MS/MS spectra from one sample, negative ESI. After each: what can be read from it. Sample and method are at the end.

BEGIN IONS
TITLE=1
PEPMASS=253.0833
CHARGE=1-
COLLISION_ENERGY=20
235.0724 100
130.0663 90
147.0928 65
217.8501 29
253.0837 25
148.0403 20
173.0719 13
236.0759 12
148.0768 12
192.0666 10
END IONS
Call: C11H13N2O5-; most likely C11H14N2O5 as [M-H]-. No structure assigned. Likely class: Carboxylic acids and derivatives. Estimated probability 0.99.
Peaks: 130.0663 = C9H8N-; 147.0928 = C9H11N2-; 148.0403 = C8H6NO2-; 148.0768 = C9H10NO-; 173.0719 = C10H9N2O- (CH4O4 lost); 192.0666 = C10H10NO3- (CH3NO2 lost); 235.0724 = C11H11N2O4- (H2O lost); 253.0837 = C11H13N2O5- precursor

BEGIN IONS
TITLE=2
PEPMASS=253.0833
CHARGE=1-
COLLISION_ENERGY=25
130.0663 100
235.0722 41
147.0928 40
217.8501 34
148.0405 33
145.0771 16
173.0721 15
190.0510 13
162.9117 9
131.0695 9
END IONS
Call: C11H13N2O5-; most likely C11H14N2O5 as [M-H]-. No structure assigned. Likely class: Carboxylic acids and derivatives. Estimated probability 0.99.
Peaks: 130.0663 = C9H8N-; 145.0771 = C9H9N2-; 147.0928 = C9H11N2-; 148.0405 = C8H6NO2-; 173.0721 = C10H9N2O- (CH4O4 lost); 190.0510 = C10H8NO3- (CH5NO2 lost); 235.0722 = C11H11N2O4- (H2O lost)

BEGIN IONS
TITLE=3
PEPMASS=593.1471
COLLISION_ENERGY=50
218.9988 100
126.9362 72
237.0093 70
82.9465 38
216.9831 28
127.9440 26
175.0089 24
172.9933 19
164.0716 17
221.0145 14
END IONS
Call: No confident match or formula.

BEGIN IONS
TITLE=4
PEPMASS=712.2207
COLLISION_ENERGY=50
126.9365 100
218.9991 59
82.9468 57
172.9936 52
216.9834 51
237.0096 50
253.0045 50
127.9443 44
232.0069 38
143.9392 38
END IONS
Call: Unknown.

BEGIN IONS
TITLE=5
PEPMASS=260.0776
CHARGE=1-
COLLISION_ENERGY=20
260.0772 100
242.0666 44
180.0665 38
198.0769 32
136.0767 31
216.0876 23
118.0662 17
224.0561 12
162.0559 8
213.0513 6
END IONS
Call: C10H14NO7-; most likely C10H15NO7 as [M-H]-. No structure assigned. Likely class: Carboxylic acids and derivatives. Estimated probability 0.96.
Peaks: 118.0662 = C8H8N-; 136.0767 = C8H10NO-; 162.0559 = C9H8NO2- (CH6O5 lost); 180.0665 = C9H10NO3- (CH4O4 lost); 198.0769 = C9H12NO4- (CH2O3 lost); 216.0876 = C9H14NO5- (CO2 lost); 224.0561 = C10H10NO5- (2 H2O lost); 242.0666 = C10H12NO6- (H2O lost); 260.0772 = C10H14NO7- precursor

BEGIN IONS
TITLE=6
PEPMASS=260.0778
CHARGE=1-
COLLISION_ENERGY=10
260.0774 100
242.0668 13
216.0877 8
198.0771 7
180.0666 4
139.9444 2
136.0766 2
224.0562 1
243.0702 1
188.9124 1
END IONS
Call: C10H14NO7-; most likely C10H15NO7 as [M-H]-. No structure assigned. Likely class: Carboxylic acids and derivatives. Estimated probability 0.99.
Peaks: 136.0766 = C8H10NO-; 180.0666 = C9H10NO3- (CH4O4 lost); 198.0771 = C9H12NO4- (CH2O3 lost); 216.0877 = C9H14NO5- (CO2 lost); 224.0562 = C10H10NO5- (2 H2O lost); 242.0668 = C10H12NO6- (H2O lost); 260.0774 = C10H14NO7- precursor

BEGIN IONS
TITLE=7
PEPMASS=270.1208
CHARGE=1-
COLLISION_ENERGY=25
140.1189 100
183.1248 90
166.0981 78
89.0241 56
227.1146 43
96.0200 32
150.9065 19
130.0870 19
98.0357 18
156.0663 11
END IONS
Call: C10H16N5O4-; most likely C10H17N5O4 as [M-H]-. No structure assigned. Likely class: Carboxylic acids and derivatives. Estimated probability 0.92.
Peaks: 89.0241 = C3H5O3-; 96.0200 = C3H2N3O-; 98.0357 = C3H4N3O-; 130.0870 = C6H12NO2-; 140.1189 = C7H14N3-; 156.0663 = C7H10NO3-; 166.0981 = C8H12N3O-; 183.1248 = C8H15N4O- (C2HNO3 lost); 227.1146 = C9H15N4O3- (HNCO lost)

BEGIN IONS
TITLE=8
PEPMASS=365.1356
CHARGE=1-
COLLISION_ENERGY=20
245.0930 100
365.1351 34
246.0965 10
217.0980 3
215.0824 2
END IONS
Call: C17H21N2O7-; most likely C17H22N2O7 as [M-H]-. No structure assigned. Estimated probability 0.98.
Peaks: 245.0930 = C13H13N2O3-; 365.1351 = C17H21N2O7- precursor
Ranked candidates for C17H22N2O7 [M-H]-: Tryptophan 2-C-mannoside, NC(Cc1c(C2OC(CO)C(O)C(O)C2O)[nH]c2ccccc12)C(=O)O: 0.25; O=CC(NC(Cc1c[nH]c2ccccc12)C(=O)O)C(O)C(O)C(O)CO (in silico): 0.06; O=C(NCCc1c[nH]c2ccccc12)C(=O)C(O)C(O)C(O)C(O)CO (in silico): 0.04; other: 0.65

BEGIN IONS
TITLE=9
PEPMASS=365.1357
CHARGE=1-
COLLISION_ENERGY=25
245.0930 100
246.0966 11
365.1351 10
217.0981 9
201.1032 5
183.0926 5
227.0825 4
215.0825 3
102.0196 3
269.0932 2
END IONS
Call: C17H21N2O7-; most likely C17H22N2O7 as [M-H]-. No structure assigned. Estimated probability 0.98.
Peaks: 183.0926 = C12H11N2-; 201.1032 = C12H13N2O-; 217.0981 = C12H13N2O2-; 245.0930 = C13H13N2O3-; 365.1351 = C17H21N2O7- precursor
Ranked candidates for C17H22N2O7 [M-H]-: Tryptophan 2-C-mannoside, NC(Cc1c(C2OC(CO)C(O)C(O)C2O)[nH]c2ccccc12)C(=O)O: 0.25; O=CC(NC(Cc1c[nH]c2ccccc12)C(=O)O)C(O)C(O)C(O)CO (in silico): 0.06; O=C(NCCc1c[nH]c2ccccc12)C(=O)C(O)C(O)C(O)C(O)CO (in silico): 0.04; other: 0.65

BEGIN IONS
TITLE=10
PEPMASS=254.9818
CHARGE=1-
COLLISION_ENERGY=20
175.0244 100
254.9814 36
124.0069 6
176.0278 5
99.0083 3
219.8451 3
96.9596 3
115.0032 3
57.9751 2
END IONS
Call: C6H7O9S-; most likely C6H8O9S as [M-H]-. No structure assigned. Estimated probability 0.97.
Peaks: 175.0244 = C6H7O6- (SO3 lost); 254.9814 = C6H7O9S- precursor
Ranked candidates for C6H8O9S [M-H]-: ascorbic acid 2-sulfate, O=C1OC(C(O)CO)C(O)=C1OS(=O)(=O)O: 0.26; Ascorbic acid 3-sulfate, O=C1OC(C(O)CO)C(OS(=O)(=O)O)=C1O: 0.08; other: 0.66

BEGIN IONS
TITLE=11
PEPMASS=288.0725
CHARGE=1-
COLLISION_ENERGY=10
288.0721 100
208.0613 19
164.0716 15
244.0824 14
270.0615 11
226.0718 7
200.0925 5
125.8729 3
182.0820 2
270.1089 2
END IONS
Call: C11H14NO8-; most likely C11H15NO8 as [M-H]-. No structure assigned. Likely class: Carboxylic acids and derivatives. Estimated probability 0.97.
Peaks: 164.0716 = C9H10NO2-; 182.0820 = C9H12NO3-; 200.0925 = C9H14NO4- (C2O4 lost); 208.0613 = C10H10NO4- (CH4O4 lost); 226.0718 = C10H12NO5- (CH2O3 lost); 244.0824 = C10H14NO6- (CO2 lost); 270.0615 = C11H12NO7- (H2O lost); 288.0721 = C11H14NO8- precursor
Ranked candidates for C11H15NO8 [M-H]-: O=C(O)CC(C(=O)O)C1CNC(C(=O)O)C1CC(=O)O (in silico): 0.08; 2-[3-(1,2-dicarboxyethyl)azetidin-3-yl]butanedioic acid, O=C(O)CC(C(=O)O)C1(C(CC(=O)O)C(=O)O)CNC1: 0.07; 2-succinylamino-6-oxoheptanedioic acid, O=C(O)CCC(=O)NC(CCCC(=O)C(=O)O)C(=O)O: 0.07; other: 0.78

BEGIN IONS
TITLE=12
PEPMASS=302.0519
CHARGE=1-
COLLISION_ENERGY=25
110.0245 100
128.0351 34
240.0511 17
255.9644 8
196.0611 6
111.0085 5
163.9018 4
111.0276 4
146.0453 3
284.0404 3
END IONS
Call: C11H12NO9-; most likely C11H13NO9 as [M-H]-. No structure assigned. Likely class: Carboxylic acids and derivatives. Estimated probability 0.98.
Peaks: 110.0245 = C5H4NO2-; 111.0085 = C5H3O3-; 128.0351 = C5H6NO3-; 196.0611 = C9H10NO4-; 240.0511 = C10H10NO6- (CH2O3 lost)
Ranked candidates for C11H13NO9 [M-H]-: O=C(O)CCC(C(=O)O)N1C(=O)CC(O)(CC(=O)O)C1=O: 0.12; O=C(O)C=C(CC(=O)NC(CCC(=O)O)C(=O)O)C(=O)O (in silico): 0.11; other: 0.77

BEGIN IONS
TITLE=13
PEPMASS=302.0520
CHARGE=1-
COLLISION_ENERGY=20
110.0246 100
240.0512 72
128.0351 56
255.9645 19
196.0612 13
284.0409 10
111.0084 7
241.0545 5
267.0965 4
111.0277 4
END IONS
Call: C11H12NO9-; most likely C11H13NO9 as [M-H]-. No structure assigned. Likely class: Carboxylic acids and derivatives. Estimated probability 0.96.
Peaks: 110.0246 = C5H4NO2-; 111.0084 = C5H3O3-; 128.0351 = C5H6NO3-; 196.0612 = C9H10NO4-; 240.0512 = C10H10NO6- (CH2O3 lost); 284.0409 = C11H10NO8- (H2O lost)
Ranked candidates for C11H13NO9 [M-H]-: O=C(O)CCC(C(=O)O)N1C(=O)CC(O)(CC(=O)O)C1=O: 0.12; O=C(O)C=C(CC(=O)NC(CCC(=O)O)C(=O)O)C(=O)O (in silico): 0.11; other: 0.77

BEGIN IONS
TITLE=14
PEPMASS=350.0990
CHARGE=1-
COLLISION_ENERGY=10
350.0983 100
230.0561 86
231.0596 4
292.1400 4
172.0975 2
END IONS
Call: Formula only (level 4): ion C16H17FN3O3S-; adduct uncertain.
Peaks: 230.0561 = C11H8N3O3-; 350.0983 = C16H17FN3O3S- precursor

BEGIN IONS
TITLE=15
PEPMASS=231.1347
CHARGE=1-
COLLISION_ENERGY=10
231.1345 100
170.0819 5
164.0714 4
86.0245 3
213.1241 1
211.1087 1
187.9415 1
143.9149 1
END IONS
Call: The ion is C10H19N2O4-. Estimated probability 1.00.
Peaks: 86.0245 = C3H4NO2-; 164.0714 = C9H10NO2- (CH9NO2 lost); 170.0819 = C8H12NO3- (C2H7NO lost); 213.1241 = C10H17N2O3- (H2O lost); 231.1345 = C10H19N2O4- precursor

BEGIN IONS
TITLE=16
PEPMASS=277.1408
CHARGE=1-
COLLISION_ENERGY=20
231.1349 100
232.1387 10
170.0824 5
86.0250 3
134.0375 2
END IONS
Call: The ion is C11H21N2O6-. Estimated probability 1.00.
Peaks: 170.0824 = C8H12NO3-; 231.1349 = C10H19N2O4- (CH2O2 lost)

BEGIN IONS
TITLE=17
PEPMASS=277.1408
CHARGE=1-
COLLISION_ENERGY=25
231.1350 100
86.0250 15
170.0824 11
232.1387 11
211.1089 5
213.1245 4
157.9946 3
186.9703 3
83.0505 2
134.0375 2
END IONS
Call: The ion is C11H21N2O6-. Estimated probability 1.00.
Peaks: 86.0250 = C3H4NO2-; 170.0824 = C8H12NO3-; 211.1089 = C10H15N2O3- (CH6O3 lost); 231.1350 = C10H19N2O4- (CH2O2 lost)

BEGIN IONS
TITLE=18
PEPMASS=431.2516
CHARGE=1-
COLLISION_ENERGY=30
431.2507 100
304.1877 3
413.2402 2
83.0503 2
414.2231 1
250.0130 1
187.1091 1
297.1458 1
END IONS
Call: Level 4: C19H36N4O7 | [M-H]-.
Peaks: 83.0503 = C5H7O-; 187.1091 = C8H15N2O3-; 297.1458 = C14H21N2O5-; 304.1877 = C13H26N3O5-; 413.2402 = C19H33N4O6- (H2O lost); 414.2231 = C19H32N3O7- (NH3 lost); 431.2507 = C19H35N4O7- precursor

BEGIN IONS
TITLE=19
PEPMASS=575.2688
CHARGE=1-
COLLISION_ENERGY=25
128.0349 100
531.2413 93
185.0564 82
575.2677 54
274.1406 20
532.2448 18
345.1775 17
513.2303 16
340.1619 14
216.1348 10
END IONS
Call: C23H39N6O11-; most likely C23H40N6O11 as [M-H]-. No structure assigned. Estimated probability 0.98.
Peaks: 128.0349 = C5H6NO3-; 185.0564 = C7H9N2O4-; 216.1348 = C9H18N3O3-; 274.1406 = C11H20N3O5-; 513.2303 = C21H33N6O9- (C2H6O2 lost); 531.2413 = C21H35N6O10- (C2H4O lost); 575.2677 = C23H39N6O11- precursor

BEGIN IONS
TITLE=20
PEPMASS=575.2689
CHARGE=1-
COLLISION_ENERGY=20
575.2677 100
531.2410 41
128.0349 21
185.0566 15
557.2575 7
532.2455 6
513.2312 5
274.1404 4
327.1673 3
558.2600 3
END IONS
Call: C23H39N6O11-; most likely C23H40N6O11 as [M-H]-. No structure assigned. Estimated probability 0.98.
Peaks: 128.0349 = C5H6NO3-; 185.0566 = C7H9N2O4-; 274.1404 = C11H20N3O5-; 327.1673 = C14H23N4O5-; 513.2312 = C21H33N6O9- (C2H6O2 lost); 531.2410 = C21H35N6O10- (C2H4O lost); 557.2575 = C23H37N6O10- (H2O lost); 575.2677 = C23H39N6O11- precursor

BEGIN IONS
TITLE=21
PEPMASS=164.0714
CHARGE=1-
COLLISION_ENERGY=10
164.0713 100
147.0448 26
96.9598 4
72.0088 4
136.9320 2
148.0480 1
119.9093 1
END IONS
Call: Neutral formula C9H11NO2 ([M-H]-); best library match Phenylalanine, SMILES NC(Cc1ccccc1)C(=O)O. Compound class: Organic acids and derivatives > Carboxylic acids and derivatives.
Peaks: 72.0088 = C2H2NO2- (C7H8 lost); 147.0448 = C9H7O2- (NH3 lost); 164.0713 = C9H10NO2- precursor

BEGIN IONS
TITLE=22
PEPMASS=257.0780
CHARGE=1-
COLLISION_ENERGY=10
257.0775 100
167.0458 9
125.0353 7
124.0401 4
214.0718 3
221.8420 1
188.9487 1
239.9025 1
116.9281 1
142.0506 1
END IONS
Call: Tentative: 5-Methyluridine (C10H14N2O6, [M-H]-), Cc1cn(C2OC(CO)C(O)C2O)c(=O)[nH]c1=O, or a close isomer. Compound class: Nucleosides, nucleotides, and analogues > Pyrimidine nucleosides.
Peaks: 124.0401 = C6H6NO2-; 125.0353 = C5H5N2O2-; 142.0506 = C6H8NO3-; 167.0458 = C7H7N2O3- (C3H6O3 lost); 214.0718 = C9H12NO5- (HNCO lost); 257.0775 = C10H13N2O6- precursor

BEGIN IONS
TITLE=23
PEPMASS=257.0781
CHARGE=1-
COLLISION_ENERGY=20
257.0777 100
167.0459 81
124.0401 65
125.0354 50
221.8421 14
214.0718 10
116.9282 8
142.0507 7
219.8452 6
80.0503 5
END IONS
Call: 5-Methyluridine, C10H14N2O6, [M-H]-, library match (level 2). SMILES Cc1cn(C2OC(CO)C(O)C2O)c(=O)[nH]c1=O. Belongs to Pyrimidine nucleosides.
Peaks: 80.0503 = C5H6N-; 124.0401 = C6H6NO2-; 125.0354 = C5H5N2O2- (piece *n1cc(C)c(=O)[nH]c1=O); 142.0507 = C6H8NO3-; 167.0459 = C7H7N2O3- (C3H6O3 lost); 214.0718 = C9H12NO5- (HNCO lost); 257.0777 = C10H13N2O6- precursor

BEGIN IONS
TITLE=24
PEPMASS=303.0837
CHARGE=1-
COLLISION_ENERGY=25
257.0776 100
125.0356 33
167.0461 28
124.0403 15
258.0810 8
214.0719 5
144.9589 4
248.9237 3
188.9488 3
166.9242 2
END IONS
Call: [M+HCOO]- of 5-Methyluridine (C10H14N2O6); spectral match. Cc1cn(C2OC(CO)C(O)C2O)c(=O)[nH]c1=O A positional isomer or stereoisomer could give the same spectrum. Class: Nucleosides, nucleotides, and analogues / Pyrimidine nucleosides.
Peaks: 124.0403 = C6H6NO2-; 125.0356 = C5H5N2O2- (piece *n1cc(C)c(=O)[nH]c1=O); 167.0461 = C7H7N2O3-; 214.0719 = C9H12NO5- (C2H3NO3 lost); 257.0776 = C10H13N2O6- (CH2O2 lost)

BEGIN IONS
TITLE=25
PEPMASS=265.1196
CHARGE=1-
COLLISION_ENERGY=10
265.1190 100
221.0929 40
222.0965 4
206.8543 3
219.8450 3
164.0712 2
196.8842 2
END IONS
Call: C13H17N2O4-; most likely C13H18N2O4 as [M-H]-. No structure assigned. Estimated probability 0.96.
Peaks: 164.0712 = C9H10NO2-; 221.0929 = C11H13N2O3- (C2H4O lost); 265.1190 = C13H17N2O4- precursor
Ranked candidates for C13H18N2O4 [M-H]-: H-Thr-Phe-OH, CC(O)C(N)C(=O)NC(Cc1ccccc1)C(=O)O: 0.45; other: 0.55

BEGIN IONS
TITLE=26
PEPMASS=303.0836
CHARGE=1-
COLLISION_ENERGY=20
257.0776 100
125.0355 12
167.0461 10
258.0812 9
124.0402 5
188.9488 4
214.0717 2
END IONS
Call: The ion is C11H15N2O8-. Likely class: Pyrimidine nucleosides. Estimated probability 0.99.
Peaks: 124.0402 = C6H6NO2-; 125.0355 = C5H5N2O2-; 167.0461 = C7H7N2O3-; 257.0776 = C10H13N2O6- (CH2O2 lost)

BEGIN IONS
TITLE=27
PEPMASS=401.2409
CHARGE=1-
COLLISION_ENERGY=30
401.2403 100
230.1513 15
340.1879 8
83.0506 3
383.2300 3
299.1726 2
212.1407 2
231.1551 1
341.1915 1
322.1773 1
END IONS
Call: C18H33N4O6-; most likely C18H34N4O6 as [M-H]-. No structure assigned. Estimated probability 0.96.
Peaks: 83.0506 = C5H7O-; 212.1407 = C10H18N3O2-; 230.1513 = C10H20N3O3-; 299.1726 = C13H23N4O4-; 322.1773 = C16H24N3O4- (C2H9NO2 lost); 340.1879 = C16H26N3O5- (C2H7NO lost); 383.2300 = C18H31N4O5- (H2O lost); 401.2403 = C18H33N4O6- precursor
Ranked candidates for C18H34N4O6 [M-H]-: O=C(CCCCC(=O)NCCNC(=O)CCCCC(=O)NCCO)NCCO (in silico): 0.17; other: 0.83

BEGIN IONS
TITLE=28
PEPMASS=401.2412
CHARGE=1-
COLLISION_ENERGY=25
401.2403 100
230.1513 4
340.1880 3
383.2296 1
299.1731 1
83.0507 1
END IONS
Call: C18H33N4O6-; most likely C18H34N4O6 as [M-H]-. No structure assigned. Estimated probability 0.96.
Peaks: 83.0507 = C5H7O-; 230.1513 = C10H20N3O3-; 340.1880 = C16H26N3O5- (C2H7NO lost); 383.2296 = C18H31N4O5- (H2O lost); 401.2403 = C18H33N4O6- precursor
Ranked candidates for C18H34N4O6 [M-H]-: O=C(CCCCC(=O)NCCNC(=O)CCCCC(=O)NCCO)NCCO (in silico): 0.17; other: 0.83

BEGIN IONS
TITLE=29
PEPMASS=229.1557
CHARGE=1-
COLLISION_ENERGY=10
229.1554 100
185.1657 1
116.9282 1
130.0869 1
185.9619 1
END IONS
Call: C11H21N2O3-; most likely C11H22N2O3 as [M-H]-. No structure assigned. Likely class: Carboxylic acids and derivatives. Estimated probability 0.91.
Peaks: 130.0869 = C6H12NO2- (C5H9NO lost); 185.1657 = C10H21N2O- (CO2 lost); 229.1554 = C11H21N2O3- precursor
Ranked candidates for C11H22N2O3 [M-H]-: Valylleucine, CC(C)CC(NC(=O)C(N)C(C)C)C(=O)O: 0.28; 2-(5-aminopentanoylamino)-4-methylpentanoic acid, CC(C)CC(NC(=O)CCCCN)C(=O)O: 0.19; H-Ile-Val-OH, CCC(C)C(N)C(=O)NC(C(=O)O)C(C)C: 0.04; other: 0.49

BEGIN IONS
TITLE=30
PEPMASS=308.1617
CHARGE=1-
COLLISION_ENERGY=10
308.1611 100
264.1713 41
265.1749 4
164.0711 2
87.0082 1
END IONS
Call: Tentative composition C15H22N3O4-. Estimated probability 0.78.
Peaks: 164.0711 = C9H10NO2-; 264.1713 = C14H22N3O2- (CO2 lost); 308.1611 = C15H22N3O4- precursor

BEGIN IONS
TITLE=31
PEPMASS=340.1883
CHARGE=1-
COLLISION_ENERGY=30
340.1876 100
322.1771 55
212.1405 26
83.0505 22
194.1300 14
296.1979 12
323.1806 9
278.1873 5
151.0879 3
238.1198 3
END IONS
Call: Tentative composition C16H26N3O5-. Estimated probability 0.69.
Peaks: 83.0505 = C5H7O-; 151.0879 = C8H11N2O-; 194.1300 = C10H16N3O-; 212.1405 = C10H18N3O2-; 238.1198 = C11H16N3O3-; 278.1873 = C15H24N3O2- (CH2O3 lost); 296.1979 = C15H26N3O3- (CO2 lost); 322.1771 = C16H24N3O4- (H2O lost); 340.1876 = C16H26N3O5- precursor

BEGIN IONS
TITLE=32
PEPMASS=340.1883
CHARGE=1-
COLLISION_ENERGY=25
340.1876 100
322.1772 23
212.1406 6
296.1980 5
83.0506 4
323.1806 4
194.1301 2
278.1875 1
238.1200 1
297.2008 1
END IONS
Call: Tentative composition C16H26N3O5-. Estimated probability 0.69.
Peaks: 83.0506 = C5H7O-; 194.1301 = C10H16N3O-; 212.1406 = C10H18N3O2-; 238.1200 = C11H16N3O3-; 278.1875 = C15H24N3O2- (CH2O3 lost); 296.1980 = C15H26N3O3- (CO2 lost); 322.1772 = C16H24N3O4- (H2O lost); 340.1876 = C16H26N3O5- precursor

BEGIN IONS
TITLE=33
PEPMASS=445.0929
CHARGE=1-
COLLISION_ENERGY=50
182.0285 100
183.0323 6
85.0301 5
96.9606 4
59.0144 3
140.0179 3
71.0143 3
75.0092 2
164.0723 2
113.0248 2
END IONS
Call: C17H21N2O10S-; most likely C17H22N2O10S as [M-H]-. No structure assigned. Likely class: Carboxylic acids and derivatives. Estimated probability 0.97.
Peaks: 85.0301 = C4H5O2-; 182.0285 = C8H8NO2S-

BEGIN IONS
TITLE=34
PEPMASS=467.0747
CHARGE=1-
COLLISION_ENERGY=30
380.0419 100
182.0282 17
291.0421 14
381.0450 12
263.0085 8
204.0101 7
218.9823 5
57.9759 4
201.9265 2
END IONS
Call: The ion is C17H20N2NaO10S-. Likely class: Carboxylic acids and derivatives. Another ion of the same compound would help confirm this. Estimated probability 0.91.
Peaks: 182.0282 = C8H8NO2S-; 204.0101 = C8H7NNaO2S-; 291.0421 = C11H12N2NaO4S-; 380.0419 = C14H15NNaO8S- (C3H5NO2 lost)

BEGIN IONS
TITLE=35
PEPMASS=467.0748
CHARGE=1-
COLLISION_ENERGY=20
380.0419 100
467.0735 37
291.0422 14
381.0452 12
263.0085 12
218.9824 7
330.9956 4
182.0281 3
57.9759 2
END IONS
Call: The ion is C17H20N2NaO10S-. Likely class: Carboxylic acids and derivatives. Another ion of the same compound would help confirm this. Estimated probability 0.94.
Peaks: 291.0422 = C11H12N2NaO4S-; 380.0419 = C14H15NNaO8S- (C3H5NO2 lost); 467.0735 = C17H20N2NaO10S- precursor

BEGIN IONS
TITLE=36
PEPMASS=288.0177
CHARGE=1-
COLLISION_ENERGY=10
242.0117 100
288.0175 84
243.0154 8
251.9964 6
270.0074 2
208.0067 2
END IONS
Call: The ion is best explained as C10H10NO7S-.
Peaks: 242.0117 = C9H8NO5S- (CH2O2 lost); 251.9964 = C10H6NO5S- (2 H2O lost); 288.0175 = C10H10NO7S- precursor

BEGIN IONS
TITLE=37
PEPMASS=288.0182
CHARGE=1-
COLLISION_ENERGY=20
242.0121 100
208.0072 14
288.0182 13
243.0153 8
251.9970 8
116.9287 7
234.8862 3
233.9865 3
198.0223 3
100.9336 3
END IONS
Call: Precursor ion composition C10H10NO7S-; no structure assigned.
Peaks: 208.0072 = C9H6NO3S- (CH4O4 lost); 242.0121 = C9H8NO5S- (CH2O2 lost); 251.9970 = C10H6NO5S- (2 H2O lost); 288.0182 = C10H10NO7S- precursor

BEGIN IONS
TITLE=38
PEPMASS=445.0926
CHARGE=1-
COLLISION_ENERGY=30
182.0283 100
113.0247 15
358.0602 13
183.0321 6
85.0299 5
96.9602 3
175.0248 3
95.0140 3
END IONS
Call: C17H21N2O10S-; most likely C17H22N2O10S as [M-H]-. No structure assigned. Likely class: Carboxylic acids and derivatives. Estimated probability 0.98.
Peaks: 85.0299 = C4H5O2-; 113.0247 = C5H5O3-; 182.0283 = C8H8NO2S-; 358.0602 = C14H16NO8S- (C3H5NO2 lost)

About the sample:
Species named by the depositors: Homo sapiens
Dataset: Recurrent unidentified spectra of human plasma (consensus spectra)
